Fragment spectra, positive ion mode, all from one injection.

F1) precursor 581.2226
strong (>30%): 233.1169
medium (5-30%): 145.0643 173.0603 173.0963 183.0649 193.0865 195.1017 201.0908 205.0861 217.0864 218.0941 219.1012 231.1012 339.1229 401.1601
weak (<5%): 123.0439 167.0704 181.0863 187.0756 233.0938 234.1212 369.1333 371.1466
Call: Composition C28H37O13+; not identified further. (p = 0.99). Retention time: 503 s.
Peaks:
401.1601: C22H25O7+
339.1229: C20H19O5+
233.1169: C14H17O3+
231.1012: C14H15O3+
219.1012: C13H15O3+
217.0864: C13H13O3+
205.0861: C12H13O3+
201.0908: C13H13O2+
195.1017: C11H15O3+
193.0865: C11H13O3+
183.0649: C9H11O4+
173.0963: C12H13O+
173.0603: C11H9O2+
145.0643: C10H9O+

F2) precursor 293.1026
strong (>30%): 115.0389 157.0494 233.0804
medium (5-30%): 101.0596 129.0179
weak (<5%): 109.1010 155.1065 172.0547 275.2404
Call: C15H17O6+; most likely C15H16O6 as [M+H]+. No structure assigned. (p = 0.95). Retention time: 519 s.
Possible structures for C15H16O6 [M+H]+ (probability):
LL-Z1640-6, COc1cc(O)c2c(=O)oc(CC(O)CC(C)=O)cc2c1: 8%
Lunatinin C/D, CC(=O)CC(O)Cc1cc2cc(O)c(C)c(O)c2c(=O)o1: 3%
something else: 89%
Peaks:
233.0804: C13H13O4+
157.0494: C7H9O4+
129.0179: C5H5O4+
115.0389: C5H7O3+
109.1010: C8H13+
101.0596: C5H9O2+

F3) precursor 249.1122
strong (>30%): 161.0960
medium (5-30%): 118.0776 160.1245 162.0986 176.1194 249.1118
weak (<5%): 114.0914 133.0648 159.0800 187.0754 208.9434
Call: Composition C14H17O4+; not identified further. (p = 0.99). Retention time: 521 s.
Peaks:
249.1118: precursor
187.0754: C12H11O2+
161.0960: C11H13O+
159.0800: C11H11O+
118.0776: C9H10+•

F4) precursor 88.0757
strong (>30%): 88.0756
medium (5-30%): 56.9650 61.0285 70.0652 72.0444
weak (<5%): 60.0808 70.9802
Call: C4H10NO+; most likely C4H9NO as [M+H]+. No structure assigned. (p = 0.97). Retention time: 521 s.
Possible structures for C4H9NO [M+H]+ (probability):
Dimethylacetamide, CC(=O)N(C)C: 19%
Butyramide, CCCC(N)=O: 11%
2-(1-Aziridinyl)ethanol, OCCN1CC1: 10%
Isobutyramide, CC(C)C(N)=O: 7%
N-ethylacetamide, CCNC(C)=O: 3%
something else: 50%
Peaks:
88.0756: precursor
72.0444: C3H6NO+
70.0652: C4H8N+
60.0808: C3H10N+

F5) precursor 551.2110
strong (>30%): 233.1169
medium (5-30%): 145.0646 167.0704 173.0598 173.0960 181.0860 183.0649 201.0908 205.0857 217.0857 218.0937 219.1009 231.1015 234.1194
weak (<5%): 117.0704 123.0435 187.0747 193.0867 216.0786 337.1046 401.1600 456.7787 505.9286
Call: Composition C27H35O12+; not identified further. (p = 0.99). Retention time: 525 s.
Peaks:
233.1169: C14H17O3+
231.1015: C14H15O3+
219.1009: C13H15O3+
217.0857: C13H13O3+
205.0857: C12H13O3+
201.0908: C13H13O2+
183.0649: C9H11O4+
181.0860: C10H13O3+
173.0960: C12H13O+
173.0598: C11H9O2+
167.0704: C9H11O3+
145.0646: C10H9O+

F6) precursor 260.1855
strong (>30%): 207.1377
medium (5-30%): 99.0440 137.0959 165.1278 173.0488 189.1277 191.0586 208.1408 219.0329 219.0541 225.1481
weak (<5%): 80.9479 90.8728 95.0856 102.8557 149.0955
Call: C13H26NO4+; most likely C13H22O4 as [M+NH4]+. No structure assigned. (p = 0.98). Retention time: 525 s.
Peaks:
225.1481: C13H21O3+
207.1377: C13H19O2+
189.1277: C13H17O+
165.1278: C11H17O+
149.0955: C10H13O+
137.0959: C9H13O+
99.0440: C5H7O2+
95.0856: C7H11+

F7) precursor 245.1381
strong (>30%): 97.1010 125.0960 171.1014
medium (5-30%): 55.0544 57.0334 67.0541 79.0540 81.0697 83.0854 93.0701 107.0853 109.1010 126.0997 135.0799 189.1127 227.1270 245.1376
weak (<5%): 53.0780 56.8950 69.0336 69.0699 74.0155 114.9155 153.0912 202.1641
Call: Composition C12H21O5+; not identified further. (p = 1.00). Retention time: 533 s.
Peaks:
245.1376: precursor
227.1270: C12H19O4+
189.1127: C9H17O4+
171.1014: C9H15O3+
153.0912: C9H13O2+
135.0799: C9H11O+
125.0960: C8H13O+
109.1010: C8H13+
107.0853: C8H11+
97.1010: C7H13+
93.0701: C7H9+
83.0854: C6H11+
81.0697: C6H9+
79.0540: C6H7+
69.0699: C5H9+
67.0541: C5H7+
57.0334: C3H5O+
55.0544: C4H7+

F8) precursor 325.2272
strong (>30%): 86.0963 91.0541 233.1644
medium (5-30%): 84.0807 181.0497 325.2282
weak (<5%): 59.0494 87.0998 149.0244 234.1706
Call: Composition C21H29N2O+; not identified further. Class: Carboxylic acids and derivatives. (p = 1.00). Retention time: 537 s.
Peaks:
325.2282: precursor
233.1644: C14H21N2O+
91.0541: C7H7+
86.0963: C5H12N+
84.0807: C5H10N+

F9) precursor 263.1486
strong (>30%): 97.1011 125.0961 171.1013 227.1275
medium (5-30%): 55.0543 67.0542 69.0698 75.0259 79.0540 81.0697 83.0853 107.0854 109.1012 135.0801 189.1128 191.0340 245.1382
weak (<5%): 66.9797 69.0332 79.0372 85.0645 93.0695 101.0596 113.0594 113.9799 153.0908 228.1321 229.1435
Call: Level 3: C12H22O6 | [M+H]+ | MG 9:1;O2 or isomer. Belongs to monoacylglycerol. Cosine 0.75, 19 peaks. Retention time: 543 s.
Peaks:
245.1382: C12H21O5+
227.1275: C12H19O4+
189.1128: C9H17O4+
171.1013: C9H15O3+
153.0908: C9H13O2+
135.0801: C9H11O+
125.0961: C8H13O+
109.1012: C8H13+
107.0854: C8H11+
97.1011: C7H13+
93.0695: C7H9+
83.0853: C6H11+
81.0697: C6H9+
79.0540: C6H7+
69.0698: C5H9+
69.0332: C4H5O+
67.0542: C5H7+
55.0543: C4H7+

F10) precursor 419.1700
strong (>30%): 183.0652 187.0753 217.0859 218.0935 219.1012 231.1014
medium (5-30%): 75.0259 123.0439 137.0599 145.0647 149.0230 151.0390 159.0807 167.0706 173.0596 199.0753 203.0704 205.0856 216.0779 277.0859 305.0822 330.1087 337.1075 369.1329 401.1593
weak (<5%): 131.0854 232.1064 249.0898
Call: C22H27O8+; most likely C22H26O8 as [M+H]+. No structure assigned. (p = 0.92). Retention time: 545 s.
Possible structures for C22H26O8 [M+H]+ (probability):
syringaresinol, COc1cc(C2OCC3C(c4cc(OC)c(O)c(OC)c4)OCC23)cc(OC)c1O: 30%
COc1cc2c(c(OC)c1O)C1c3c(cc(OC)c(O)c3OC)OCC(C2)C1CO: 8%
COc1cc2c(c(OC)c1O)OCC1Cc3cc(OC)c(O)c(OC)c3C2C1CO: 4%
something else: 58%
Peaks:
401.1593: C22H25O7+
369.1329: C21H21O6+
337.1075: C20H17O5+
231.1014: C14H15O3+
219.1012: C13H15O3+
218.0935: C13H14O3+•
217.0859: C13H13O3+
216.0779: C13H12O3+•
205.0856: C12H13O3+
203.0704: C12H11O3+
199.0753: C13H11O2+
187.0753: C12H11O2+
183.0652: C9H11O4+
173.0596: C11H9O2+
167.0706: C9H11O3+
159.0807: C11H11O+
151.0390: C8H7O3+
149.0230: C8H5O3+
145.0647: C10H9O+
137.0599: C8H9O2+
131.0854: C10H11+
123.0439: C7H7O2+

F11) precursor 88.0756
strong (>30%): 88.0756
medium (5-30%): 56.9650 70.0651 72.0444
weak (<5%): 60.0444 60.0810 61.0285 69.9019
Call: C4H10NO+; most likely C4H9NO as [M+H]+. No structure assigned. (p = 0.95). Retention time: 550 s.
Possible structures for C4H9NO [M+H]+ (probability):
Dimethylacetamide, CC(=O)N(C)C: 18%
Butyramide, CCCC(N)=O: 11%
2-(1-Aziridinyl)ethanol, OCCN1CC1: 10%
Isobutyramide, CC(C)C(N)=O: 7%
N-ethylacetamide, CCNC(C)=O: 3%
something else: 51%
Peaks:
88.0756: precursor
72.0444: C3H6NO+
70.0651: C4H8N+
60.0810: C3H10N+

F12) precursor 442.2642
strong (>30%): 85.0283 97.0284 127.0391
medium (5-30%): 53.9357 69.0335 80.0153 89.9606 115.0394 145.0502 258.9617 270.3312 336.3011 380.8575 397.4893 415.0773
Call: C19H40NO10+; most likely C19H36O10 as [M+NH4]+. No structure assigned. (p = 0.96). Retention time: 562 s.
Peaks:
145.0502: C6H9O4+
127.0391: C6H7O3+
115.0394: C5H7O3+
97.0284: C5H5O2+
85.0283: C4H5O2+
69.0335: C4H5O+

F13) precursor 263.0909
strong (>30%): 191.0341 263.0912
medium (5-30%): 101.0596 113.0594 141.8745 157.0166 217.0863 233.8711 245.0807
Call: C14H15O5+; most likely C14H14O5 as [M+H]+. No structure assigned. (p = 0.95). Retention time: 566 s.
Possible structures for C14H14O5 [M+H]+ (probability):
Khellactone, CC1(C)Oc2ccc3ccc(=O)oc3c2C(O)C1O: 26%
Rutaretin, CC(C)(O)C1Cc2cc3ccc(=O)oc3c(O)c2O1: 11%
CC1(C)Oc2ccc3c(=O)ccoc3c2C(O)C1O: 9%
Smyrindiol, CC(C)(O)C1Oc2cc3oc(=O)ccc3cc2C1O: 5%
CC1(C)Oc2cc3oc(=O)ccc3cc2C(O)C1O: 3%
something else: 46%
Peaks:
263.0912: precursor
245.0807: C14H13O4+
217.0863: C13H13O3+
191.0341: C10H7O4+
113.0594: C6H9O2+
101.0596: C5H9O2+

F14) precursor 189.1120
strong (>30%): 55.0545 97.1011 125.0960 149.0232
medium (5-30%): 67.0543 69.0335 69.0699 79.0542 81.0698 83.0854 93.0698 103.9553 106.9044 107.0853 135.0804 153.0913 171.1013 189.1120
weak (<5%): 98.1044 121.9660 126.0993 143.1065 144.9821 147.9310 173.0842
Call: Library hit: Azelaic acid; C9H16O4; [M+H]+; O=C(O)CCCCCCCC(=O)O. Class: Lipids and lipid-like molecules > Fatty Acyls. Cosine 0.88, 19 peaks. Retention time: 567 s.
Peaks:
189.1120: precursor
171.1013: C9H15O3+
153.0913: C9H13O2+
143.1065: C8H15O2+
135.0804: C9H11O+
125.0960: C8H13O+
107.0853: C8H11+
97.1011: C7H13+
93.0698: C7H9+
83.0854: C6H11+
81.0698: C6H9+
79.0542: C6H7+
69.0699: C5H9+
69.0335: C4H5O+
67.0543: C5H7+
55.0545: C4H7+

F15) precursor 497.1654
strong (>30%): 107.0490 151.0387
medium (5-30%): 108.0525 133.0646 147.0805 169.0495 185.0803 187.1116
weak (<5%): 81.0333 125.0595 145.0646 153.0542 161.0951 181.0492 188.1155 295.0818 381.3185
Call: C23H29O12+; most likely C23H28O12 as [M+H]+. No structure assigned. Class: Tannins. (p = 0.99). Retention time: 568 s.
Possible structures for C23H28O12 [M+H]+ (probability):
COc1cc(C(=O)OCC2OC(Oc3cc(OC)c(OC)c(OC)c3)C(O)C(O)C2O)ccc1O: 13%
something else: 87%
Peaks:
295.0818: C14H15O7+
187.1116: C13H15O+
185.0803: C9H13O4+
169.0495: C8H9O4+
151.0387: C8H7O3+
147.0805: C10H11O+
133.0646: C9H9O+
107.0490: C7H7O+

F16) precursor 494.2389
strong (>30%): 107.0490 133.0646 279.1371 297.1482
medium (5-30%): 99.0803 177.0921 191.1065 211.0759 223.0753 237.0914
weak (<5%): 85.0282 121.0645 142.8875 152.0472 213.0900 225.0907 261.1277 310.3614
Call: C25H36NO9+; most likely C25H32O9 as [M+NH4]+. No structure assigned. (p = 0.98). Retention time: 569 s.
Possible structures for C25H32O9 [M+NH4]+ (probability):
O=C(CCc1ccc(O)cc1)CC(CCc1ccc(O)cc1)OC1OC(CO)C(O)C(O)C1O: 30%
something else: 70%
Peaks:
297.1482: C19H21O3+
237.0914: C16H13O2+
225.0907: C15H13O2+
223.0753: C15H11O2+
213.0900: C14H13O2+
211.0759: C14H11O2+
191.1065: C12H15O2+
133.0646: C9H9O+
107.0490: C7H7O+
99.0803: C6H11O+

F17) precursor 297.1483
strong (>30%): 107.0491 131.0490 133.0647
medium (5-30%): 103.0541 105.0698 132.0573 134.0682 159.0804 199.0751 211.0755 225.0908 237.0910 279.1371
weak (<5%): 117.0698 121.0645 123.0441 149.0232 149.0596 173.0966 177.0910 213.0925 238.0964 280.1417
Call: Composition C19H21O3+; not identified further. (p = 1.00). Retention time: 578 s.
Peaks:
279.1371: C19H19O2+
237.0910: C16H13O2+
225.0908: C15H13O2+
211.0755: C14H11O2+
199.0751: C13H11O2+
159.0804: C11H11O+
133.0647: C9H9O+
132.0573: C9H8O+•
131.0490: C9H7O+
107.0491: C7H7O+
105.0698: C8H9+
103.0541: C8H7+

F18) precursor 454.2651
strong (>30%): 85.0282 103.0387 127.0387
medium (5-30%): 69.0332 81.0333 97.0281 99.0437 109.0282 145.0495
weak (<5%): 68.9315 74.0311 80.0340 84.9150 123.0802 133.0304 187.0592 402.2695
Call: C20H40NO10+; most likely C20H36O10 as [M+NH4]+. No structure assigned. Class: Saccharolipids. (p = 0.97). Retention time: 589 s.
Possible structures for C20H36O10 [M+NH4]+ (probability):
CCCCCC(CC)OC1OC(COC(=O)CC(C)(O)CC(=O)O)C(O)C(O)C1O: 16%
CCCCCCCCOC1OC(COC(=O)CC(C)(O)CC(=O)O)C(O)C(O)C1O (in silico): 3%
something else: 81%
Peaks:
187.0592: C8H11O5+
145.0495: C6H9O4+
127.0387: C6H7O3+
109.0282: C6H5O2+
103.0387: C4H7O3+
99.0437: C5H7O2+
97.0281: C5H5O2+
85.0282: C4H5O2+
81.0333: C5H5O+
69.0332: C4H5O+

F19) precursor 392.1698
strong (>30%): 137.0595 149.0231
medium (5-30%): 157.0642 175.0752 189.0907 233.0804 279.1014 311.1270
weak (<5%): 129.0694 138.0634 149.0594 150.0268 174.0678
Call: Level 3: C20H22O7 | [M+NH4]+ | Nortrachelogenin or isomer | COc1cc(CC2COC(=O)C2(O)Cc2ccc(O)c(OC)c2)ccc1O. Compound class: Lignans, neolignans and related compounds > Furanoid lignans. Retention time: 590 s.
Peaks:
311.1270: C19H19O4+
279.1014: C18H15O3+
233.0804: C13H13O4+
189.0907: C12H13O2+
175.0752: C11H11O2+
157.0642: C11H9O+
149.0594: C9H9O2+
137.0595: C8H9O2+
129.0694: C10H9+

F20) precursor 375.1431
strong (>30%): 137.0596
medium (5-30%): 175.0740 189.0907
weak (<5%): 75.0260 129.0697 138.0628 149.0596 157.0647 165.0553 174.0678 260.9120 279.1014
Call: Level 3: C20H22O7 | [M+H]+ | Nortrachelogenin or isomer | COc1cc(CC2COC(=O)C2(O)Cc2ccc(O)c(OC)c2)ccc1O. (Lignans, neolignans and related compounds / Furanoid lignans). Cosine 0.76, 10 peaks. Retention time: 590 s.
Peaks:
279.1014: C18H15O3+
189.0907: C12H13O2+
157.0647: C11H9O+
149.0596: C9H9O2+
137.0596: C8H9O2+
129.0697: C10H9+

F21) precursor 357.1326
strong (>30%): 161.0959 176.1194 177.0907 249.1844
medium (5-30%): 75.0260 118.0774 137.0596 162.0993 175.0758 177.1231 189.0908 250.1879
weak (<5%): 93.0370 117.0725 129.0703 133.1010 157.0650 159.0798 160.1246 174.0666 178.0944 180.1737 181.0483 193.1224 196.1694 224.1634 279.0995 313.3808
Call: Composition C20H21O6+; not identified further. Possibly formed in the source. (p = 0.94). Retention time: 591 s.
Peaks:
189.0908: C12H13O2+
177.0907: C11H13O2+
176.1194: C12H16O+•
175.0758: C11H11O2+
161.0959: C11H13O+
157.0650: C11H9O+
137.0596: C8H9O2+
133.1010: C10H13+
129.0703: C10H9+
118.0774: C9H10+•

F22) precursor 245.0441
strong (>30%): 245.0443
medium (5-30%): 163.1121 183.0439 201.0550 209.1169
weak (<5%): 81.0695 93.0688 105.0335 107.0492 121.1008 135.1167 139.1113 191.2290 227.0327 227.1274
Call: Composition C13H9O5+; not identified further. (p = 0.97). Retention time: 598 s.
Possible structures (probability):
Urolithin C, O=c1oc2cc(O)ccc2c2cc(O)c(O)cc12 as [M+H]+: 27%
Coniochaetone K, O=C(O)c1cc(O)c2c(=O)c3c(oc2c1)CCC3O as [M+H-H2O]+: 12%
1-formylnaphthalene-2,6-dicarboxylic acid, O=Cc1c(C(=O)O)ccc2cc(C(=O)O)ccc12 as [M+H]+: 3%
something else: 58%
Peaks:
245.0443: precursor
227.0327: C13H7O4+
201.0550: C12H9O3+
183.0439: C12H7O2+
105.0335: C7H5O+

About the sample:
The study covers: Aspergillaceae sp., Meruliaceae sp.
Mass spectrometer: Q Exactive Plus
Sample metadata: method: reverse phase LC-MS/MS, Q Exactive Plus; material: surface swab of wetted wood coupon (microbial growth); extract: ethanol swab extract
Study: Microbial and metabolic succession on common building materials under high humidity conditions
Keywords: metabolomics, built environment, wood
Accession: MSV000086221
